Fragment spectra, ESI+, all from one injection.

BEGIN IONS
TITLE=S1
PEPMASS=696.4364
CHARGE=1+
133.0853 100 C6H13O3+ from *CCOCCOCCO
177.1111 56 C8H17O4+ from *CCOCCOCCOCCO
221.1360 19
679.3988 18
696.4348 13 C30H66NO16+ (precursor)
173.0455 12 C7H9O5+
180.1007 12
680.4050 12 C29H62NO16+ loss of CH4
136.0729 10
134.0874 9
693.3782 9
187.1042 9
219.1185 9
304.1606 8
259.0862 7
129.1022 7
175.0918 7
117.0886 7
178.1125 7
111.0458 7
215.1308 7
415.1321 6
265.1616 6
496.2548 6
301.1599 6 C22H21O+
187.1432 6
344.1623 6 C23H22NO2+
130.0866 6
169.0701 6 C5H13O6+
175.0650 6
203.0993 6
129.0565 5
120.0816 5
181.1041 5
306.1895 5 C14H28NO6+
477.2523 5 C19H41O13+
END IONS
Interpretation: HO-PEG15-OH, OCCOCCOCCOCCOCCOCCOCCOCCOCCOCCOCCOCCOCCOCCOCCO; C30H62O16, [M+NH4]+. No standard was run. Likely class: Organooxygen compounds. Confidence 0.92. Retention time: 260 s.
Chance of each structure for C30H62O16 [M+NH4]+: HO-PEG15-OH, OCCOCCOCCOCCOCCOCCOCCOCCOCCOCCOCCOCCOCCOCCOCCO, p=0.92; not listed, p=0.08

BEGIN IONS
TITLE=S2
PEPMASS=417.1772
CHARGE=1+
188.0692 100 C11H10NO2+
107.0483 66 C7H7O+
294.1107 59 C18H16NO3+
130.0639 38 C9H8N+
146.0585 18
234.0896 17 C16H12NO+
189.0721 11
295.1125 11
144.0790 5
205.0950 5
108.0514 5
248.1044 4
235.0927 4
200.0684 4
236.1051 4 C16H14NO+
END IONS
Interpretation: Likely formula C25H24N2O4 ([M+H]+, ion C25H25N2O4+). Confidence 0.99. Retention time: 297 s.

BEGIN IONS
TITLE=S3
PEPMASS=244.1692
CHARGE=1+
199.1112 100 C14H15O+ loss of C2H7N
244.1693 97 C16H22NO+ (precursor)
157.0647 66 C11H9O+ loss of C5H13N
201.1269 63 C14H17O+ loss of C2H5N
133.0644 41 C9H9O+
145.0641 27 C10H9O+ loss of C6H13N
159.0790 16 C11H11O+ loss of C5H11N
200.1134 16
158.0674 11
202.1295 9
185.0951 8 C13H13O+ loss of C3H9N
227.1418 6 C16H19O+ loss of NH3
215.1428 6 C15H19O+ loss of CH3N
147.0803 6 C10H11O+ loss of C6H11N
171.1161 5 C13H15+ loss of C3H7NO
END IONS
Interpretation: Ion formula C16H22NO+; adduct and structure open. Likely class: Morphinans. Confidence 1.00. Retention time: 210 s.

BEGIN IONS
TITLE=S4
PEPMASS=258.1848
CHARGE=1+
258.1848 100 C17H24NO+ (precursor)
199.1110 58 C14H15O+ loss of C3H9N
157.0639 38 C11H9O+
201.1270 35 C14H17O+ loss of C3H7N
133.0643 31 C9H9O+
159.0799 16 C11H11O+ loss of C6H13N
145.0642 14 C10H9O+
200.1143 8
202.1312 6
158.0672 5
185.0950 4 C13H13O+ loss of C4H11N
171.1155 4 C13H15+ loss of C4H9NO
107.0494 4 C7H7O+
134.0655 4
141.0690 3 C11H9+
227.1399 3
105.0699 3 C8H9+
147.0801 3 C10H11O+
132.0511 2
END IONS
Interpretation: Ion formula C17H24NO+; adduct and structure open. Likely class: Morphinans. Confidence 1.00. Retention time: 216 s.

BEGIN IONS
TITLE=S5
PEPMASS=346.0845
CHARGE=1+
135.0552 100 C7H7N2O+
212.0368 100 C9H10NO3S+
346.0863 35 C16H16N3O4S+ (precursor)
150.0533 34
313.1040 32
187.1071 26
107.0706 22
198.0202 21 C8H8NO3S+
201.1207 21
213.0374 18
166.0206 16
141.1030 15
180.0119 15 C8H6NO2S+
152.0692 15 C8H10NO2+
181.0705 15
239.1026 14
180.0638 14 C9H10NO3+
136.0725 13
142.0854 13
312.0908 11
186.1222 11
200.1388 10
214.0337 10
183.1105 9
155.1196 9
241.1194 9
106.0620 9
166.0517 8
151.0548 8
138.0938 8
116.0692 8 C5H10NO2+
120.0793 8 C8H10N+
127.0842 8
198.0668 8 C11H8N3O+
163.0633 8
114.0560 8 C5H8NO2+
END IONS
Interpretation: Likely formula C16H15N3O4S ([M+H]+, ion C16H16N3O4S+). Likely class: Benzimidazoles. Confidence 0.92. Retention time: 152 s.
Chance of each structure for C16H15N3O4S [M+H]+: COc1c(C(=O)O)cnc(CSc2nc3ccc(O)cc3[nH]2)c1C (in silico), p=0.19; not listed, p=0.81

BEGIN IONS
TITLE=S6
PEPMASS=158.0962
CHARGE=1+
143.0724 100
158.0950 24 C11H12N+ (precursor)
115.0532 23 C9H7+ loss of C2H5N
130.0632 16
142.0671 14
117.0578 13
136.9570 12
144.0746 12
128.0478 11
116.0619 10
103.0520 10
49.8989 9
84.9195 8
110.0678 8
112.9434 8
129.0784 8
99.9095 8
148.0373 8
131.0825 8
96.0844 7
127.0718 7
141.0771 7
95.0622 7
156.0801 7
107.0359 6
118.0616 6
128.9406 6
113.9639 6
156.0303 6
141.0960 5
133.0401 5
156.1719 5
76.8870 5
END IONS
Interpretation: Ion formula C11H12N+; adduct and structure open. May be an in-source fragment. Confidence 1.00. Retention time: 130 s.

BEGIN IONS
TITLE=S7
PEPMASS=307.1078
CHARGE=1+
261.1022 100 C17H13N2O+ loss of CH2O2
307.1074 27 C18H15N2O3+ (precursor)
262.1054 22
164.0701 5 C9H10NO2+
142.0643 5 C10H8N+
146.0600 5 C9H8NO+
END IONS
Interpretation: Likely formula C18H14N2O3 ([M+H]+, ion C18H15N2O3+). Confidence 0.92. Retention time: 250 s.

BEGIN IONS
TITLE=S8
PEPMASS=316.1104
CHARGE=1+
168.0465 100 C8H10NOS+
136.0752 73 C8H10NO+
149.0699 70 C8H9N2O+
137.0818 36
283.1297 18
316.1106 16 C16H18N3O2S+ (precursor)
182.0619 14
134.0476 11
159.0917 11
150.0916 11
169.0524 10
180.1001 9
132.0820 8
268.1065 8 C15H14N3O2+ loss of CH4S
108.0794 7 C7H10N+
181.0442 7 C8H9N2OS+
169.1027 6
144.0798 6
154.0840 5
170.0417 5
109.0885 5
110.0670 5
188.0698 5
126.0894 4
135.0534 4
120.0815 4
269.1059 4
282.1214 4 C16H16N3O2+ loss of H2S
170.0584 4
END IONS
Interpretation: Formula C16H17N3O2S, ion [M+H]+. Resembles Omeprazole 4-desmethylthioether (COc1ccc2[nH]c(SCc3[nH]cc(C)c(=O)c3C)nc2c1) but not peak for peak; possibly an isomer. Class: Organoheterocyclic compounds / Benzimidazoles. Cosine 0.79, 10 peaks. Retention time: 219 s.

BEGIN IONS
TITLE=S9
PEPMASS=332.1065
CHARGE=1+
198.0585 100 C9H12NO2S+
135.0557 56 C7H7N2O+
152.0699 29 C8H10NO2+
172.1316 22
138.0917 17 C8H12NO+
299.1232 16
199.0611 15
123.0686 14
332.1079 12 C16H18N3O3S+ (precursor)
136.0759 7 C8H10NO+
284.1046 7
166.0878 7
120.0795 7 C8H10N+
173.1330 7
137.0858 6
150.0540 6 C8H8NO2+
106.0637 6
200.0546 5
139.0767 5
111.0810 5 C7H11O+
136.0587 5
167.0933 5
155.1207 5
108.0792 5
185.1618 5
98.0929 5
154.0818 4
168.0450 4 C11H6NO+
121.0870 4
241.1553 4
134.0594 4 C8H8NO+
110.0685 4
298.1182 4 C16H16N3O3+ loss of H2S
END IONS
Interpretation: Likely formula C16H17N3O3S ([M+H]+, ion C16H18N3O3S+). Likely class: Benzimidazoles. Confidence 0.94. Retention time: 179 s.
Chance of each structure for C16H17N3O3S [M+H]+: COc1c(CO)cnc(CSc2nc3ccc(O)cc3[nH]2)c1C (in silico), p=0.15; COc1c(C)cnc(CSc2nc3ccc(O)cc3[nH]2)c1OC, p=0.08; not listed, p=0.77

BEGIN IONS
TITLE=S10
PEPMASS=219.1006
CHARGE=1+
155.0847 100 C12H11+ loss of CH2O2 + H2O
173.0947 78 C12H13O+ loss of CH2O2
117.0688 66 C9H9+
145.0995 54
163.0743 42 C10H11O2+ loss of C3H4O
158.0711 37
115.0543 31 C9H7+
129.0684 24
153.0696 23 C12H9+ loss of CH6O3
107.0477 23 C7H7O+
174.0991 21
131.0477 20 C9H7O+ loss of C4H8O2
145.0631 20
128.0606 20
146.0711 18
156.0868 17
154.0748 17
219.0986 13
143.0841 13 C11H11+ loss of C2H4O3
155.0605 13
131.0840 12
159.0780 11
130.0766 11
116.0600 10
164.0777 10
118.0722 9
105.0694 9 C8H9+
152.0603 8
142.0761 8
146.1029 8
141.0690 6 C11H9+ loss of C2H6O3
108.0525 6
147.0761 6
191.1065 5 C12H15O2+ loss of CO
144.0570 5
201.0894 5 C13H13O2+ loss of H2O
END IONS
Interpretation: Ion formula C13H15O3+; adduct and structure open. Confidence 1.00. Retention time: 316 s.

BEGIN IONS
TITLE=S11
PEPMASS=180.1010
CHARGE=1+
120.0801 100 C8H10N+ loss of C2H4O2
121.0879 49
134.0956 36 C9H12N+ loss of CH2O2
180.0974 35
106.0646 33 C7H8N+ loss of C3H6O2
94.0643 17 C6H8N+ loss of C4H6O2
138.0890 15
123.0261 13
93.0590 11
110.0962 10 C7H12N+ loss of C3H2O2
119.0722 10
118.0635 9
135.0119 9
136.0686 9
108.0272 9
108.0437 8 C6H6NO+ loss of C4H8O
119.0874 8
105.0787 8
91.0516 8
136.9846 8
97.9650 8
110.8971 8
162.0944 8
96.9375 8
147.0892 8
124.0710 8
133.0471 8
144.0864 7
105.0543 7
136.0735 7
162.0004 7
178.0953 7
121.8999 7
147.1880 7
118.9399 7
146.0856 7
END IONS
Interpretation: Ion formula C10H14NO2+; adduct and structure open. May be an in-source fragment. Confidence 0.99. Retention time: 265 s.

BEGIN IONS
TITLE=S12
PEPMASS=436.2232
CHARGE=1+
348.1227 100 C21H18NO4+ loss of C4H12N2
436.2230 93 C25H30N3O4+ (precursor)
291.0653 42 C18H11O4+
419.1968 31 C25H27N2O4+ loss of NH3
349.1255 23
265.0856 21 C17H13O3+
290.0814 20 C18H12NO3+
146.0344 16 C7H4N3O+
263.0692 15 C17H11O3+
350.1346 15
145.0278 15 C9H5O2+
347.1355 15
320.1298 13
293.0796 12 C18H13O4+
418.2142 12 C25H28N3O3+ loss of H2O
292.0677 11
365.1487 10 C21H21N2O4+ loss of C4H9N
203.0937 10
180.1028 9
201.0520 7
362.1415 6
218.0789 6
420.1951 6
308.0910 6 C18H14NO4+
168.0996 6
421.2108 6
256.0616 6 C14H10NO4+
155.1165 6 C8H15N2O+
363.1416 5
129.1023 5 C6H13N2O+
292.1011 5
119.0470 5
END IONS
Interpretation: Likely formula C25H29N3O4 ([M+H]+, ion C25H30N3O4+). Confidence 0.96. Retention time: 236 s.
Chance of each structure for C25H29N3O4 [M+H]+: Cadabicine, O=C1C=Cc2ccc(O)c(c2)Oc2ccc(cc2)C=CC(=O)NCCCNCCCCN1, p=0.28; O=C1C=Cc2ccc(cc2)Oc2cc(ccc2O)C=CC(=O)NCCCNCCCCN1 (in silico), p=0.08; not listed, p=0.64

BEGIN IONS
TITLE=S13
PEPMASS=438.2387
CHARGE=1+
438.2383 100 C25H32N3O4+ (precursor)
421.2117 66 C25H29N2O4+ loss of NH3
155.1172 37 C8H15N2O+
251.0699 28 C16H11O3+
293.0810 21 C18H13O4+
422.2139 19
172.1434 13 C8H18N3O+
364.1548 12 C22H22NO4+ loss of C3H10N2
225.0894 12
363.1696 11 C22H23N2O3+ loss of C3H9NO
250.0840 10
420.2271 9 C25H30N3O3+ loss of H2O
292.0964 9 C18H14NO3+
308.1278 8
350.1379 8 C21H20NO4+ loss of C4H12N2
339.1686 7 C20H23N2O3+ loss of C5H9NO
349.1524 7 C21H21N2O3+ loss of C4H11NO
338.1752 6 C21H24NO3+
252.0727 6
294.0839 4
253.0838 4
423.2166 3
113.0694 3
156.1192 3
226.0925 3
END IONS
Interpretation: Tentative: Lunarine (C25H31N3O4, [M+H]+), O=C1CCC23C=CC(=O)NCCCCNCCCNC(=O)C=Cc4ccc(c2c4)OC3C1, or a close isomer. Retention time: 216 s.

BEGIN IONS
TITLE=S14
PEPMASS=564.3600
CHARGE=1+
133.0858 100 C6H13O3+
266.1377 75 C14H20NO4+
177.1117 60 C8H17O4+
562.3128 43
547.3325 22 C24H51O13+ loss of NH3
167.0700 22 C9H11O3+
134.0891 14
267.1427 13
129.1005 11
221.1382 11 C10H21O5+
280.1481 10
337.2065 9
548.3336 9
265.1620 8 C12H25O6+
116.0729 7
209.0811 7 C11H13O4+
175.0963 7 C8H15O4+
545.2858 7
178.1116 7
180.1009 7
136.0735 6
120.0793 6
309.1843 6 C21H25O2+
208.0954 6 C11H14NO3+
130.0839 6
371.2263 5 C16H35O9+
200.1380 5
283.1702 5 C19H23O2+
168.0747 5
103.0554 5
131.0681 5
219.1238 5 C10H19O5+
358.0929 4
353.2141 4
269.1223 4 C10H21O8+
128.0682 4
END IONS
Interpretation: Ion formula C24H54NO13+; adduct and structure open. Likely class: Organooxygen compounds. Confidence 0.95. Retention time: 237 s.

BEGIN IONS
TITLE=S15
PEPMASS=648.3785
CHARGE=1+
133.0854 100 C6H13O3+
631.3549 69 C28H55O15+ loss of NH3
155.0692 69 C8H11O3+
177.1119 68 C8H17O4+
111.0443 27 C6H7O2+
287.1473 26 C14H23O6+
305.1591 24 C14H25O7+
199.0957 23 C10H15O4+
632.3597 23
173.0797 21 C8H13O4+
99.0434 21 C5H7O2+
261.1340 17 C12H21O6+
221.1361 16
195.1223 16 C8H19O5+
137.0585 16 C8H9O2+
243.1238 15 C12H19O5+
175.0966 15 C8H15O4+
178.1164 15
648.3826 15 C28H58NO15+ (precursor)
239.1471 13 C10H23O6+
129.0546 13 C6H9O3+
125.0586 13 C7H9O2+
543.3037 12
217.1064 11 C10H17O5+
134.0893 11
131.0701 11 C6H11O3+
393.2096 10
151.0982 10
349.1847 10 C16H29O8+
331.1729 9 C16H27O7+
156.0722 9
180.0987 8
283.1714 8
587.3279 7 C26H51O14+ loss of C2H7NO
327.1999 6 C14H31O8+
213.1140 6
END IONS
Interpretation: Likely formula C28H54O15 ([M+NH4]+, ion C28H58NO15+). Confidence 0.91. Retention time: 241 s.
Chance of each structure for C28H54O15 [M+NH4]+: OCCOCCOCCOCCOCCOCCOC1COC2C(OCCOCCOCCOCCOCCO)COC12 (in silico), p=0.08; O=C(O)CCCCC(=O)OCCOCCOCCOCCOCCOCCOCCOCCOCCOCCOCCO, p=0.05; not listed, p=0.87

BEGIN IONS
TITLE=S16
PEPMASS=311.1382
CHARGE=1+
188.0700 100 C11H10NO2+
146.0596 99 C9H8NO+
107.0492 96 C7H7O+
144.0797 23 C10H10N+
118.0647 19 C8H8N+
189.0720 11
170.0602 10 C11H8NO+
147.0616 9
108.0518 8
143.0736 7
130.0641 6 C9H8N+
159.0918 5 C10H11N2+
END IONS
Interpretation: Level 3: C18H18N2O3 | [M+H]+ | O=C(O)C(Cc1c[nH]c2ccccc12)NCc1ccccc1O or isomer. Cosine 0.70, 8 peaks. Retention time: 258 s.

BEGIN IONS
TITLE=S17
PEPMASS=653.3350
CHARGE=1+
653.3355 100 C36H42FN8O3+ (precursor)
129.1006 1
215.1364 1
136.0745 1
120.0772 1 C3H10N3O2+
164.0731 1
329.1432 1 C22H18FN2+
116.0708 1 C5H10NO2+
180.0998 1
107.0476 1
227.1190 1
408.1825 1
END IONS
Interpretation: Ion C36H42FN8O3+; neutral C36H41FN8O3, RDBE 20; structure open. Retention time: 240 s.

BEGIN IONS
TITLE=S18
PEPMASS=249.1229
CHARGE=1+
168.0803 100 C12H10N+ loss of CH7NO3
144.0794 87 C10H10N+
172.0748 64 C11H10NO+ loss of C2H7NO2
158.0947 49
196.0746 38 C13H10NO+ loss of 2 H2O + NH3
143.0727 29
173.0779 24
156.0799 21 C11H10N+ loss of C2H7NO3
130.0641 20 C9H8N+
167.0708 19 C9H11O3+ loss of C4H6N2
145.0836 19
154.0647 17 C11H8N+ loss of C2H9NO3
170.0954 17 C12H12N+ loss of CH5NO3
160.0763 15 C10H10NO+ loss of C3H7NO2
214.0864 14 C13H12NO2+ loss of H2O + NH3
232.0966 13 C13H14NO3+ loss of NH3
146.0579 12
184.0758 12 C12H10NO+ loss of CH7NO2
174.0899 12 C11H12NO+ loss of C2H5NO2
136.1127 11 C9H14N+
169.0874 10
215.0953 10
132.0774 10
142.0631 9
117.0590 9
159.1021 8
158.0607 8 C10H8NO+ loss of C3H9NO2
121.0818 8
115.0563 7
188.1049 7
162.0903 7 C10H12NO+ loss of C3H5NO2
197.0823 7
129.0996 7
178.0860 7 C10H12NO2+ loss of C3H5NO
118.0622 7
128.0632 7
END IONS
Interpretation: Likely formula C13H16N2O3 ([M+H]+, ion C13H17N2O3+). Confidence 0.80. Retention time: 73 s.
Chance of each structure for C13H16N2O3 [M+H]+: 2-amino-3-[2-(2-hydroxyethyl)-1H-indol-3-yl]propanoic acid, NC(Cc1c(CCO)[nH]c2ccccc12)C(=O)O, p=0.26; NC(CC12COCC1Nc1ccccc12)C(=O)O, p=0.06; NC(CC12CCOC1Nc1ccccc12)C(=O)O, p=0.04; NC(CC12OCCC1Nc1ccccc12)C(=O)O, p=0.04; not listed, p=0.60

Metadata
The study covers: Homo sapiens, Rattus norvegicus
Instrument: maXis
Preparation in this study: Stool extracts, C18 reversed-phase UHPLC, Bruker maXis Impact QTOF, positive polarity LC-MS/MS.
Material: stool
Method: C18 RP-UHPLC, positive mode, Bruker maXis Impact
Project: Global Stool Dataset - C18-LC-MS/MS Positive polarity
Keywords: Stool
